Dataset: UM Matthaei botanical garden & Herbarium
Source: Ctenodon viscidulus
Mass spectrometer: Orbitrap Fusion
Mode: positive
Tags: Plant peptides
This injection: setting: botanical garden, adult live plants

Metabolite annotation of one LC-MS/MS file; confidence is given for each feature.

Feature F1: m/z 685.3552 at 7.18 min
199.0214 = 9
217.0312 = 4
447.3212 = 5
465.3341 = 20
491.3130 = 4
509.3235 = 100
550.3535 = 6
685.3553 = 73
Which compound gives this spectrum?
C36H54NaO11+; most likely C36H54O11 as [M+Na]+. No structure assigned.
Peak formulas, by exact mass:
  199.0214 = C6H8NaO6+
  217.0312 = C6H10NaO7+
  465.3341 = C29H46NaO3+
  491.3130 = C30H44NaO4+
  509.3235 = C30H46NaO5+
  685.3553 = C36H54NaO11+ (precursor)

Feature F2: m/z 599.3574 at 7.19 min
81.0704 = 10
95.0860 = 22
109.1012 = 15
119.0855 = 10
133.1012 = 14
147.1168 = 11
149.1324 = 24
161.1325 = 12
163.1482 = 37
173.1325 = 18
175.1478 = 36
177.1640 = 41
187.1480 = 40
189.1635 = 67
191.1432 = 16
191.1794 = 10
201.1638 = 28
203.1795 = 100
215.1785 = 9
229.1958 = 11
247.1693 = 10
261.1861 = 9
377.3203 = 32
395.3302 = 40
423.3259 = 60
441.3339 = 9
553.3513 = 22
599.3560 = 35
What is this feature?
The ion is C35H51O8+.
Peak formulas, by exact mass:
  81.0704 = C6H9+
  95.0860 = C7H11+
  109.1012 = C8H13+
  119.0855 = C9H11+
  133.1012 = C10H13+
  147.1168 = C11H15+
  149.1324 = C11H17+
  161.1325 = C12H17+
  163.1482 = C12H19+
  173.1325 = C13H17+
  175.1478 = C13H19+
  177.1640 = C13H21+
  187.1480 = C14H19+
  189.1635 = C14H21+
  191.1432 = C13H19O+
  191.1794 = C14H23+
  201.1638 = C15H21+
  203.1795 = C15H23+
  229.1958 = C17H25+
  247.1693 = C16H23O2+
  261.1861 = C17H25O2+
  377.3203 = C28H41+
  395.3302 = C28H43O+
  423.3259 = C29H43O2+
  553.3513 = C34H49O6+ (loss of CH2O2)
  599.3560 = C35H51O8+ (precursor)

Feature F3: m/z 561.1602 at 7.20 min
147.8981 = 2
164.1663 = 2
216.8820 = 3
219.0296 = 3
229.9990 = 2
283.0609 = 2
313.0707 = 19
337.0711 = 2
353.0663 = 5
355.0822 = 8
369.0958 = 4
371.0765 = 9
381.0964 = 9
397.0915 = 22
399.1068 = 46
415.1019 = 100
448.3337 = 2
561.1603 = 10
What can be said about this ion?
Level 3: C27H28O13 | [M+H]+ | CC1OC(c2c(O)cc3oc(-c4ccc(O)cc4)cc(=O)c3c2O)C(OC2OC(C)C(O)C(O)C2O)C(O)C1=O or isomer. Belongs to Flavonoids.
Peak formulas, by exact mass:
  283.0609 = C16H11O5+
  313.0707 = C17H13O6+
  353.0663 = C19H13O7+
  369.0958 = C20H17O7+
  371.0765 = C19H15O8+
  397.0915 = C21H17O8+
  415.1019 = C21H19O9+
  561.1603 = C27H29O13+ (precursor)

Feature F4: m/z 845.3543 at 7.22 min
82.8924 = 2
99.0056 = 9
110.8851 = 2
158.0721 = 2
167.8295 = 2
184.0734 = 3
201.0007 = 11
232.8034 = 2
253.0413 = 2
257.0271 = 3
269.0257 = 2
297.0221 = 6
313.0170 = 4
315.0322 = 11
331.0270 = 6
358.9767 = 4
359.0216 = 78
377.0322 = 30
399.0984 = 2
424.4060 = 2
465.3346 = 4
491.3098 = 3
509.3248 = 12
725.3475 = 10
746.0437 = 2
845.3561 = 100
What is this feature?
C41H58NaO17+; most likely C41H58O17 as [M+Na]+. No structure assigned. Likely class: Prenol lipids.
Peak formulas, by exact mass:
  99.0056 = C2H4NaO3+
  201.0007 = C5H6NaO7+
  257.0271 = C8H10NaO8+
  297.0221 = C10H10NaO9+
  313.0170 = C10H10NaO10+
  315.0322 = C10H12NaO10+
  331.0270 = C10H12NaO11+
  359.0216 = C11H12NaO12+
  377.0322 = C11H14NaO13+
  845.3561 = C41H58NaO17+ (precursor)

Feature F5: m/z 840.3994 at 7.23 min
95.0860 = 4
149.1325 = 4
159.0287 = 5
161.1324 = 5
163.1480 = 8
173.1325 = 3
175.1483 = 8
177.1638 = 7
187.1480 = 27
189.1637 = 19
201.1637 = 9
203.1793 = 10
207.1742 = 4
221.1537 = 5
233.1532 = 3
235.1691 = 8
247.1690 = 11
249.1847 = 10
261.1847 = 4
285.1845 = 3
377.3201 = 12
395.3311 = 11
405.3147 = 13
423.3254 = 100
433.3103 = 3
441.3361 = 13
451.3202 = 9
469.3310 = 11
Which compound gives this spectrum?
C41H62NO17+; most likely C41H58O17 as [M+NH4]+. No structure assigned.
Peak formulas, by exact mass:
  95.0860 = C7H11+
  159.0287 = C6H7O5+
  161.1324 = C12H17+
  163.1480 = C12H19+
  175.1483 = C13H19+
  177.1638 = C13H21+
  187.1480 = C14H19+
  189.1637 = C14H21+
  201.1637 = C15H21+
  203.1793 = C15H23+
  221.1537 = C14H21O2+
  235.1691 = C15H23O2+
  247.1690 = C16H23O2+
  249.1847 = C16H25O2+
  261.1847 = C17H25O2+
  377.3201 = C28H41+
  395.3311 = C28H43O+
  405.3147 = C29H41O+
  423.3254 = C29H43O2+
  441.3361 = C29H45O3+
  451.3202 = C30H43O3+
  469.3310 = C30H45O4+
Candidates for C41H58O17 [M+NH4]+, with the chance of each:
  CC1(C)CCC2(C(=O)O)CCC3(C)C(=CCC4C5(C)CCC(OC6OC(C(=O)O)C7OC(O)(C(=O)O)C(OCC(=O)O)OC7C6O)C(C)(C(=O)O)C5CCC43C)C2C1 (in silico), p=0.11
  not listed, p=0.89

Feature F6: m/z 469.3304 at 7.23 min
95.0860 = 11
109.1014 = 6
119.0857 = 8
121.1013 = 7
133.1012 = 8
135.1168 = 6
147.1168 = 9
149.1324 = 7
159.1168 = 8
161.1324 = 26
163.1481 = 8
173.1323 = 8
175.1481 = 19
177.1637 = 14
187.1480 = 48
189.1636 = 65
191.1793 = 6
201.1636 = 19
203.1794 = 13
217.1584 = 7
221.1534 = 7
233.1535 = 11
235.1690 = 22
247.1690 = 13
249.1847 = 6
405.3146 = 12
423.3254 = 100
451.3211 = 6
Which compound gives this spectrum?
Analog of Hederagenin (CC1(C)CCC2(C(=O)O)CCC3(C)C(=CCC4C5(C)CCC(O)C(C)(CO)C5CCC43C)C2C1); mass difference -4.0313, -H4. Formula C30H44O4, [M+H]+. The formula is firmer than the structure.
Peak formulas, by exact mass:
  95.0860 = C7H11+
  109.1014 = C8H13+
  119.0857 = C9H11+
  121.1013 = C9H13+
  133.1012 = C10H13+
  135.1168 = C10H15+
  147.1168 = C11H15+
  149.1324 = C11H17+
  159.1168 = C12H15+
  161.1324 = C12H17+
  163.1481 = C12H19+
  173.1323 = C13H17+
  175.1481 = C13H19+
  177.1637 = C13H21+
  187.1480 = C14H19+
  189.1636 = C14H21+
  191.1793 = C14H23+
  201.1636 = C15H21+
  203.1794 = C15H23+
  217.1584 = C15H21O+
  247.1690 = C16H23O2+
  405.3146 = C29H41O+ (loss of CH2O2 + H2O)
  423.3254 = C29H43O2+ (loss of CH2O2)
  451.3211 = C30H43O3+ (loss of H2O)

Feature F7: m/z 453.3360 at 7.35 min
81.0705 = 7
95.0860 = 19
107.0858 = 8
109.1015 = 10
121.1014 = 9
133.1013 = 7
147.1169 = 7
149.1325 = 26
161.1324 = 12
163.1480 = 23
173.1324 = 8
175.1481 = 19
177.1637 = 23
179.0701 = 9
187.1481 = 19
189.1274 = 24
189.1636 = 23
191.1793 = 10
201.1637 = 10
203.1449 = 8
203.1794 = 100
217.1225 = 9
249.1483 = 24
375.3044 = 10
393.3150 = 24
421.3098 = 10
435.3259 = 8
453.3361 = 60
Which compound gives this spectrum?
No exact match. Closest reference: methyl betulonate, C=C(C)C1CCC2(C(=O)OC)CCC3(C)C(CCC4C5(C)CCC(=O)C(C)(C)C5CCC43C)C12 ([M+H-H2O]+ 451.3571), shifted by +1.9793 (+O -CH2). That gives C30H45O3+. Treat the relationship as a lead only.
Peak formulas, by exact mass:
  81.0705 = C6H9+
  95.0860 = C7H11+
  107.0858 = C8H11+
  109.1015 = C8H13+
  121.1014 = C9H13+
  133.1013 = C10H13+
  147.1169 = C11H15+
  149.1325 = C11H17+
  161.1324 = C12H17+
  163.1480 = C12H19+
  173.1324 = C13H17+
  175.1481 = C13H19+
  177.1637 = C13H21+
  187.1481 = C14H19+
  189.1274 = C13H17O+
  189.1636 = C14H21+
  191.1793 = C14H23+
  201.1637 = C15H21+
  203.1794 = C15H23+
  249.1483 = C15H21O3+
  393.3150 = C28H41O+ (loss of C2H4O2)
  453.3361 = C30H45O3+ (precursor)

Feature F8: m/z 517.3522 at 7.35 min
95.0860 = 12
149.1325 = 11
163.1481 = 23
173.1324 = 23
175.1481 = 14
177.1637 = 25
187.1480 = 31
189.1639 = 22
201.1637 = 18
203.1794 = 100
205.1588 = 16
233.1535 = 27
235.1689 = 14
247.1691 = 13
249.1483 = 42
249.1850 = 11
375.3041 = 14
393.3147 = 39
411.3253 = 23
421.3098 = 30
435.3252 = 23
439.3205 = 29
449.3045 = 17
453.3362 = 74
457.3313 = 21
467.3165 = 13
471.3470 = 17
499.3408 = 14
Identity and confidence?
The ion is C31H49O6+.
Peak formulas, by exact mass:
  95.0860 = C7H11+
  149.1325 = C11H17+
  163.1481 = C12H19+
  173.1324 = C13H17+
  175.1481 = C13H19+
  177.1637 = C13H21+
  187.1480 = C14H19+
  189.1639 = C14H21+
  201.1637 = C15H21+
  203.1794 = C15H23+
  205.1588 = C14H21O+
  233.1535 = C15H21O2+
  235.1689 = C15H23O2+
  247.1691 = C16H23O2+
  249.1483 = C15H21O3+
  249.1850 = C16H25O2+
  375.3041 = C28H39+
  393.3147 = C28H41O+
  411.3253 = C28H43O2+
  421.3098 = C29H41O2+ (loss of C2H8O4)
  435.3252 = C30H43O2+ (loss of CH6O4)
  439.3205 = C29H43O3+ (loss of C2H6O3)
  449.3045 = C30H41O3+ (loss of CH8O3)
  453.3362 = C30H45O3+ (loss of CH2O2 + H2O)
  457.3313 = C29H45O4+ (loss of C2H4O2)
  467.3165 = C30H43O4+ (loss of CH6O2)
  471.3470 = C30H47O4+ (loss of CH2O2)
  499.3408 = C31H47O5+ (loss of H2O)

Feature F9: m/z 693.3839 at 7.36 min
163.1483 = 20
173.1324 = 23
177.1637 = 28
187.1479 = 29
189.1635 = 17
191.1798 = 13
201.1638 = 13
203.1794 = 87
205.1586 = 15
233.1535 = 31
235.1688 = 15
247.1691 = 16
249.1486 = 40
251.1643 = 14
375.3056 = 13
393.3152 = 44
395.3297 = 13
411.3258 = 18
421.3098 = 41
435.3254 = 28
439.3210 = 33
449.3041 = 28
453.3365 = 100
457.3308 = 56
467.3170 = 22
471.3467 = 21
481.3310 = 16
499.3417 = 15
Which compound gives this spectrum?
C37H57O12+; most likely C37H56O12 as [M+H]+. No structure assigned.
Peak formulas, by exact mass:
  163.1483 = C12H19+
  173.1324 = C13H17+
  177.1637 = C13H21+
  187.1479 = C14H19+
  189.1635 = C14H21+
  191.1798 = C14H23+
  201.1638 = C15H21+
  203.1794 = C15H23+
  205.1586 = C14H21O+
  233.1535 = C15H21O2+
  235.1688 = C15H23O2+
  247.1691 = C16H23O2+
  249.1486 = C15H21O3+
  251.1643 = C15H23O3+
  375.3056 = C28H39+
  393.3152 = C28H41O+
  395.3297 = C28H43O+
  411.3258 = C28H43O2+
  421.3098 = C29H41O2+
  435.3254 = C30H43O2+
  439.3210 = C29H43O3+
  449.3041 = C30H41O3+
  453.3365 = C30H45O3+
  457.3308 = C29H45O4+
  467.3170 = C30H43O4+
  471.3467 = C30H47O4+
  481.3310 = C31H45O4+
  499.3417 = C31H47O5+

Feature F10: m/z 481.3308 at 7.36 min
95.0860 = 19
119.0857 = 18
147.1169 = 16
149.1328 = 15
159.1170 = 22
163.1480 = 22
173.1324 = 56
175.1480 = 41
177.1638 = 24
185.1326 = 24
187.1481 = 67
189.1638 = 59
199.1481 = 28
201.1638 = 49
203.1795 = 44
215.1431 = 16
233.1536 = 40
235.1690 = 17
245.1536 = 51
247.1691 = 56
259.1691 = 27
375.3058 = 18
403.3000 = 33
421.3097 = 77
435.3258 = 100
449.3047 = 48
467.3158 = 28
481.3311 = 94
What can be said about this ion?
The ion is C31H45O4+. Another ion of the same compound would help confirm this. Possibly an in-source product of F9.
Peak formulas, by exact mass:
  95.0860 = C7H11+
  119.0857 = C9H11+
  147.1169 = C11H15+
  149.1328 = C11H17+
  159.1170 = C12H15+
  163.1480 = C12H19+
  173.1324 = C13H17+
  175.1480 = C13H19+
  177.1638 = C13H21+
  185.1326 = C14H17+
  187.1481 = C14H19+
  189.1638 = C14H21+
  199.1481 = C15H19+
  201.1638 = C15H21+
  203.1795 = C15H23+
  215.1431 = C15H19O+
  233.1536 = C15H21O2+
  235.1690 = C15H23O2+
  245.1536 = C16H21O2+
  247.1691 = C16H23O2+
  259.1691 = C17H23O2+
  375.3058 = C28H39+
  403.3000 = C29H39O+ (loss of C2H6O3)
  421.3097 = C29H41O2+ (loss of C2H4O2)
  435.3258 = C30H43O2+ (loss of CH2O2)
  449.3047 = C30H41O3+ (loss of CH4O)
  467.3158 = C30H43O4+ (loss of CH2)
  481.3311 = C31H45O4+ (precursor)

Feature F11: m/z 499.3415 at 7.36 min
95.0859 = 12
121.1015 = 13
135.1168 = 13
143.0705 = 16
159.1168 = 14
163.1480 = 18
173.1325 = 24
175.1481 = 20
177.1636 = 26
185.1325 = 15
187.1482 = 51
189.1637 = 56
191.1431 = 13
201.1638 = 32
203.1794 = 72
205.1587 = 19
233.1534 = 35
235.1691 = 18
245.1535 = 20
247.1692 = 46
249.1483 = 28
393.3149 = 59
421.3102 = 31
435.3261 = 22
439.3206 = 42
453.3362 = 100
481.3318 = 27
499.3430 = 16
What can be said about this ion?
The ion is C31H47O5+. Likely class: Prenol lipids. Co-elutes with F9, which gives this ion as a fragment: possibly formed in the source.
Peak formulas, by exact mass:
  95.0859 = C7H11+
  121.1015 = C9H13+
  135.1168 = C10H15+
  143.0705 = C7H11O3+
  159.1168 = C12H15+
  163.1480 = C12H19+
  173.1325 = C13H17+
  175.1481 = C13H19+
  177.1636 = C13H21+
  185.1325 = C14H17+
  187.1482 = C14H19+
  189.1637 = C14H21+
  191.1431 = C13H19O+
  201.1638 = C15H21+
  203.1794 = C15H23+
  205.1587 = C14H21O+
  233.1534 = C15H21O2+
  235.1691 = C15H23O2+
  245.1535 = C16H21O2+
  247.1692 = C16H23O2+
  249.1483 = C15H21O3+
  393.3149 = C28H41O+
  421.3102 = C29H41O2+ (loss of C2H6O3)
  435.3261 = C30H43O2+ (loss of CH2O2 + H2O)
  439.3206 = C29H43O3+ (loss of C2H4O2)
  453.3362 = C30H45O3+ (loss of CH2O2)
  481.3318 = C31H45O4+ (loss of H2O)
  499.3430 = C31H47O5+ (precursor)

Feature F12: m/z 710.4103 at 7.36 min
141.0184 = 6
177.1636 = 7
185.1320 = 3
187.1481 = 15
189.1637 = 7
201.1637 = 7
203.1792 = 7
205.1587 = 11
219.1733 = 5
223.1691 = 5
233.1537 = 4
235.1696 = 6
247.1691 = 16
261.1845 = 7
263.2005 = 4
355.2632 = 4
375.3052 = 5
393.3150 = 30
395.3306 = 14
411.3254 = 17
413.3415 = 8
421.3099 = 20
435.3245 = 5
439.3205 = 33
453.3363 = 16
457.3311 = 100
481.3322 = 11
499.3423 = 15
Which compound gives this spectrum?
C37H60NO12+; most likely C37H56O12 as [M+NH4]+. No structure assigned.
Peak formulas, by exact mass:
  141.0184 = C6H5O4+
  177.1636 = C13H21+
  187.1481 = C14H19+
  189.1637 = C14H21+
  201.1637 = C15H21+
  203.1792 = C15H23+
  205.1587 = C14H21O+
  223.1691 = C14H23O2+
  233.1537 = C15H21O2+
  235.1696 = C15H23O2+
  247.1691 = C16H23O2+
  261.1845 = C17H25O2+
  355.2632 = C24H35O2+
  375.3052 = C28H39+
  393.3150 = C28H41O+
  395.3306 = C28H43O+
  411.3254 = C28H43O2+
  413.3415 = C28H45O2+
  421.3099 = C29H41O2+
  435.3245 = C30H43O2+
  439.3205 = C29H43O3+
  453.3363 = C30H45O3+
  457.3311 = C29H45O4+
  481.3322 = C31H45O4+
  499.3423 = C31H47O5+

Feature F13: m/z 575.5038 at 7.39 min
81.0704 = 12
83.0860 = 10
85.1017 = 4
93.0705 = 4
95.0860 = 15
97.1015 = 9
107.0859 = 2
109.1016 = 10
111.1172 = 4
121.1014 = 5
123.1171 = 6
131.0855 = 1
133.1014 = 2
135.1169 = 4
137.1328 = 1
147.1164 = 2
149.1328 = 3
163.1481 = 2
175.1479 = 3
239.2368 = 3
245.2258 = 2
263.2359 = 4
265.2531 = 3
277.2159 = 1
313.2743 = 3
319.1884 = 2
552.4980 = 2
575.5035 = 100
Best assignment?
The ion is C37H67O4+. Likely class: Glycerolipids.
Peak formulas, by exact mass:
  81.0704 = C6H9+
  83.0860 = C6H11+
  85.1017 = C6H13+
  93.0705 = C7H9+
  95.0860 = C7H11+
  97.1015 = C7H13+
  107.0859 = C8H11+
  109.1016 = C8H13+
  111.1172 = C8H15+
  121.1014 = C9H13+
  123.1171 = C9H15+
  131.0855 = C10H11+
  133.1014 = C10H13+
  135.1169 = C10H15+
  137.1328 = C10H17+
  147.1164 = C11H15+
  149.1328 = C11H17+
  163.1481 = C12H19+
  175.1479 = C13H19+
  239.2368 = C16H31O+
  245.2258 = C18H29+
  263.2359 = C18H31O+
  265.2531 = C18H33O+
  277.2159 = C18H29O2+
  313.2743 = C19H37O3+
  575.5035 = C37H67O4+ (precursor)

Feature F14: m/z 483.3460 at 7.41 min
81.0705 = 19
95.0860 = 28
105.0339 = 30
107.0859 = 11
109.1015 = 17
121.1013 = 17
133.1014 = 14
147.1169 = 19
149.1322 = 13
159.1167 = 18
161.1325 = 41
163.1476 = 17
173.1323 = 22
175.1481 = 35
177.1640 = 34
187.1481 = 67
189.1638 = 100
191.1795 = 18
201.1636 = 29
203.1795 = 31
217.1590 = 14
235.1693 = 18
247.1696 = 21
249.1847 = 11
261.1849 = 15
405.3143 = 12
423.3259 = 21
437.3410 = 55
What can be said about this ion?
The ion is C31H47O4+. Likely class: Prenol lipids.
Peak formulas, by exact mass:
  81.0705 = C6H9+
  95.0860 = C7H11+
  105.0339 = C7H5O+
  107.0859 = C8H11+
  109.1015 = C8H13+
  121.1013 = C9H13+
  133.1014 = C10H13+
  147.1169 = C11H15+
  149.1322 = C11H17+
  159.1167 = C12H15+
  161.1325 = C12H17+
  163.1476 = C12H19+
  173.1323 = C13H17+
  175.1481 = C13H19+
  177.1640 = C13H21+
  187.1481 = C14H19+
  189.1638 = C14H21+
  191.1795 = C14H23+
  201.1636 = C15H21+
  203.1795 = C15H23+
  217.1590 = C15H21O+
  235.1693 = C15H23O2+
  247.1696 = C16H23O2+
  249.1847 = C16H25O2+
  261.1849 = C17H25O2+
  405.3143 = C29H41O+ (loss of C2H6O3)
  423.3259 = C29H43O2+ (loss of C2H4O2)
  437.3410 = C30H45O2+ (loss of CH2O2)

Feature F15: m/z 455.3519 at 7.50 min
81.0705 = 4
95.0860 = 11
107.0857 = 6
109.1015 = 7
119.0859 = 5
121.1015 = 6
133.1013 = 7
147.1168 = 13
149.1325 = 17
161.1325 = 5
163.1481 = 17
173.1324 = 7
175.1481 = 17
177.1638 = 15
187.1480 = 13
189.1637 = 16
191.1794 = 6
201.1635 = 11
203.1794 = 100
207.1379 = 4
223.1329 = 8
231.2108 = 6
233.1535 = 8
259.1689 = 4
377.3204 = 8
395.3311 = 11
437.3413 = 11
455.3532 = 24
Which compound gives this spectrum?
The ion is C30H47O3+. Likely class: Prenol lipids.
Peak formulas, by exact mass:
  81.0705 = C6H9+
  95.0860 = C7H11+
  107.0857 = C8H11+
  109.1015 = C8H13+
  119.0859 = C9H11+
  121.1015 = C9H13+
  133.1013 = C10H13+
  147.1168 = C11H15+
  149.1325 = C11H17+
  161.1325 = C12H17+
  163.1481 = C12H19+
  173.1324 = C13H17+
  175.1481 = C13H19+
  177.1638 = C13H21+
  187.1480 = C14H19+
  189.1637 = C14H21+
  191.1794 = C14H23+
  201.1635 = C15H21+
  203.1794 = C15H23+
  207.1379 = C13H19O2+
  223.1329 = C13H19O3+
  231.2108 = C17H27+
  233.1535 = C15H21O2+
  259.1689 = C17H23O2+
  377.3204 = C28H41+ (loss of C2H6O3)
  395.3311 = C28H43O+ (loss of C2H4O2)
  437.3413 = C30H45O2+ (loss of H2O)
  455.3532 = C30H47O3+ (precursor)

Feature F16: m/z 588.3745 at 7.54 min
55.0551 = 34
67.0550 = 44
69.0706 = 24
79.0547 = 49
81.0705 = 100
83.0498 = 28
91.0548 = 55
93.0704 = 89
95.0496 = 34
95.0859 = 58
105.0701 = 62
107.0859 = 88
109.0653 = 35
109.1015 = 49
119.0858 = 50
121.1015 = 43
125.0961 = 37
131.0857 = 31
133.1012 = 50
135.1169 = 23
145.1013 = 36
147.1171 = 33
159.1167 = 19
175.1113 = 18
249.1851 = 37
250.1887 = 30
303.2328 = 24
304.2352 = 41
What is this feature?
C30H54NO10+; most likely C30H50O10 as [M+NH4]+. No structure assigned.
Peak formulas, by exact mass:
  55.0551 = C4H7+
  67.0550 = C5H7+
  69.0706 = C5H9+
  79.0547 = C6H7+
  81.0705 = C6H9+
  83.0498 = C5H7O+
  91.0548 = C7H7+
  93.0704 = C7H9+
  95.0496 = C6H7O+
  95.0859 = C7H11+
  105.0701 = C8H9+
  107.0859 = C8H11+
  109.0653 = C7H9O+
  109.1015 = C8H13+
  119.0858 = C9H11+
  121.1015 = C9H13+
  125.0961 = C8H13O+
  131.0857 = C10H11+
  133.1012 = C10H13+
  135.1169 = C10H15+
  145.1013 = C11H13+
  147.1171 = C11H15+
  159.1167 = C12H15+
  175.1113 = C12H15O+
  249.1851 = C16H25O2+
  303.2328 = C20H31O2+

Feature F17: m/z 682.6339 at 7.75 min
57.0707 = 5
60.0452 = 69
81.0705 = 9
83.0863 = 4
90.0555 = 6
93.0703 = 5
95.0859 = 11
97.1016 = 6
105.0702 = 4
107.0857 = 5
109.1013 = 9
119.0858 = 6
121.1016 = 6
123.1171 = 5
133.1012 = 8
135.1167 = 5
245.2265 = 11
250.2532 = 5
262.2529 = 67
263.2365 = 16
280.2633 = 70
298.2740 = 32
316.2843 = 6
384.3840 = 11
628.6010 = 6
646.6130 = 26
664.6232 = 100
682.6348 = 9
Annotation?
C42H84NO5+; most likely C42H83NO5 as [M+H]+. No structure assigned.
Peak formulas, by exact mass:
  57.0707 = C4H9+
  60.0452 = C2H6NO+
  81.0705 = C6H9+
  83.0863 = C6H11+
  90.0555 = C3H8NO2+
  93.0703 = C7H9+
  95.0859 = C7H11+
  97.1016 = C7H13+
  105.0702 = C8H9+
  107.0857 = C8H11+
  109.1013 = C8H13+
  119.0858 = C9H11+
  121.1016 = C9H13+
  123.1171 = C9H15+
  133.1012 = C10H13+
  135.1167 = C10H15+
  245.2265 = C18H29+
  250.2532 = C17H32N+
  262.2529 = C18H32N+
  263.2365 = C18H31O+
  280.2633 = C18H34NO+
  298.2740 = C18H36NO2+
  316.2843 = C18H38NO3+
  384.3840 = C24H50NO2+
  646.6130 = C42H80NO3+ (loss of 2 H2O)
  664.6232 = C42H82NO4+ (loss of H2O)
  682.6348 = C42H84NO5+ (precursor)

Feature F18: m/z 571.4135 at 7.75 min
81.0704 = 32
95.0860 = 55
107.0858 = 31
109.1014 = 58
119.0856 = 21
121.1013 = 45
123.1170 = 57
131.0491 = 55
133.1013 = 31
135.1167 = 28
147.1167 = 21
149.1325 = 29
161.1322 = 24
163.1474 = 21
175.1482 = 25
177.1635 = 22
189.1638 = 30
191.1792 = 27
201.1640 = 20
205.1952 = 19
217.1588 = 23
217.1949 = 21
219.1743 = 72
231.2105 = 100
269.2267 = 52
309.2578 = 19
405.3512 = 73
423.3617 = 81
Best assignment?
C39H55O3+; most likely C39H54O3 as [M+H]+. No structure assigned.
Peak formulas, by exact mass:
  81.0704 = C6H9+
  95.0860 = C7H11+
  107.0858 = C8H11+
  109.1014 = C8H13+
  119.0856 = C9H11+
  121.1013 = C9H13+
  123.1170 = C9H15+
  131.0491 = C9H7O+
  133.1013 = C10H13+
  135.1167 = C10H15+
  147.1167 = C11H15+
  149.1325 = C11H17+
  161.1322 = C12H17+
  163.1474 = C12H19+
  175.1482 = C13H19+
  177.1635 = C13H21+
  189.1638 = C14H21+
  191.1792 = C14H23+
  201.1640 = C15H21+
  205.1952 = C15H25+
  217.1588 = C15H21O+
  217.1949 = C16H25+
  219.1743 = C15H23O+
  231.2105 = C17H27+
  269.2267 = C20H29+
  309.2578 = C23H33+
  405.3512 = C30H45+
  423.3617 = C30H47O+

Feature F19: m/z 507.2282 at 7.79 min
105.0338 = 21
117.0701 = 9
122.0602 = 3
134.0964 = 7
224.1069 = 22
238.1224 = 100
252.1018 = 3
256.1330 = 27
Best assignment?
[M+H]+ of Asperphenamate (C32H30N2O4); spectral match. O=C(NC(COC(=O)C(Cc1ccccc1)NC(=O)c1ccccc1)Cc1ccccc1)c1ccccc1. Compound class: Organic acids and derivatives > Carboxylic acids and derivatives.
Peak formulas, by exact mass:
  105.0338 = C7H5O+ benzoyl
  117.0701 = C9H9+
  134.0964 = C9H12N+
  224.1069 = C15H14NO+
  238.1224 = C16H16NO+
  256.1330 = C16H18NO2+

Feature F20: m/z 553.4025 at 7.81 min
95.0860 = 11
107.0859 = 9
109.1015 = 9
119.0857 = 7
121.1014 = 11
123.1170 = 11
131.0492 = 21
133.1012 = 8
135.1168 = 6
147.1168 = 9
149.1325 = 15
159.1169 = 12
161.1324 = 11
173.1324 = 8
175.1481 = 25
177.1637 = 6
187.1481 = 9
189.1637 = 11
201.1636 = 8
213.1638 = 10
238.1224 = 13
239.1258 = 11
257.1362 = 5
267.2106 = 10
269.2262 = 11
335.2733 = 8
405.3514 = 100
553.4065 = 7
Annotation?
The ion is C39H53O2+.
Peak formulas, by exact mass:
  95.0860 = C7H11+
  107.0859 = C8H11+
  109.1015 = C8H13+
  119.0857 = C9H11+
  121.1014 = C9H13+
  123.1170 = C9H15+
  131.0492 = C9H7O+
  133.1012 = C10H13+
  135.1168 = C10H15+
  147.1168 = C11H15+
  149.1325 = C11H17+
  159.1169 = C12H15+
  161.1324 = C12H17+
  173.1324 = C13H17+
  175.1481 = C13H19+
  177.1637 = C13H21+
  187.1481 = C14H19+
  189.1637 = C14H21+
  201.1636 = C15H21+
  213.1638 = C16H21+
  267.2106 = C20H27+
  269.2262 = C20H29+
  335.2733 = C25H35+
  405.3514 = C30H45+
  553.4065 = C39H53O2+ (precursor)

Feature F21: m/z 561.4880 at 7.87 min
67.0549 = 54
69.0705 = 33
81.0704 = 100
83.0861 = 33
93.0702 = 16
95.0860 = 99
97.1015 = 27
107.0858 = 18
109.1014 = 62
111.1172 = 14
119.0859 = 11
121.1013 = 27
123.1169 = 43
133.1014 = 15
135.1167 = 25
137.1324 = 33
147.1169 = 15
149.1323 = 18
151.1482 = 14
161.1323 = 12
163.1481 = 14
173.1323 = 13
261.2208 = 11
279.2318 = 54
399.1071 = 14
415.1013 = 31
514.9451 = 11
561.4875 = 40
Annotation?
The ion is C36H65O4+.
Peak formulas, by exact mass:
  67.0549 = C5H7+
  69.0705 = C5H9+
  81.0704 = C6H9+
  83.0861 = C6H11+
  93.0702 = C7H9+
  95.0860 = C7H11+
  97.1015 = C7H13+
  107.0858 = C8H11+
  109.1014 = C8H13+
  111.1172 = C8H15+
  119.0859 = C9H11+
  121.1013 = C9H13+
  123.1169 = C9H15+
  133.1014 = C10H13+
  135.1167 = C10H15+
  137.1324 = C10H17+
  147.1169 = C11H15+
  149.1323 = C11H17+
  151.1482 = C11H19+
  161.1323 = C12H17+
  163.1481 = C12H19+
  173.1323 = C13H17+
  261.2208 = C18H29O+
  279.2318 = C18H31O2+
  561.4875 = C36H65O4+ (precursor)

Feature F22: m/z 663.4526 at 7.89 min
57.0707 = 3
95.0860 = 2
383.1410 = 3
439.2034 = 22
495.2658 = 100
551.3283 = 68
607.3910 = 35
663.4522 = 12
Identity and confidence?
[M+H]+, C42H63O4P, CC(C)(C)c1ccc(OP(=O)(Oc2ccc(C(C)(C)C)cc2C(C)(C)C)Oc2ccc(C(C)(C)C)cc2C(C)(C)C)c(C(C)(C)C)c1, Tris(2,4-di-tert-butylphenyl)phosphate [level 2]. Class: Organic acids and derivatives > Organic phosphoric acids and derivatives.
Peak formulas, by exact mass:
  383.1410 = C22H24O4P+
  439.2034 = C26H32O4P+
  495.2658 = C30H40O4P+
  551.3283 = C34H48O4P+
  607.3910 = C38H56O4P+ (loss of C4H8)
  663.4522 = C42H64O4P+ (precursor)
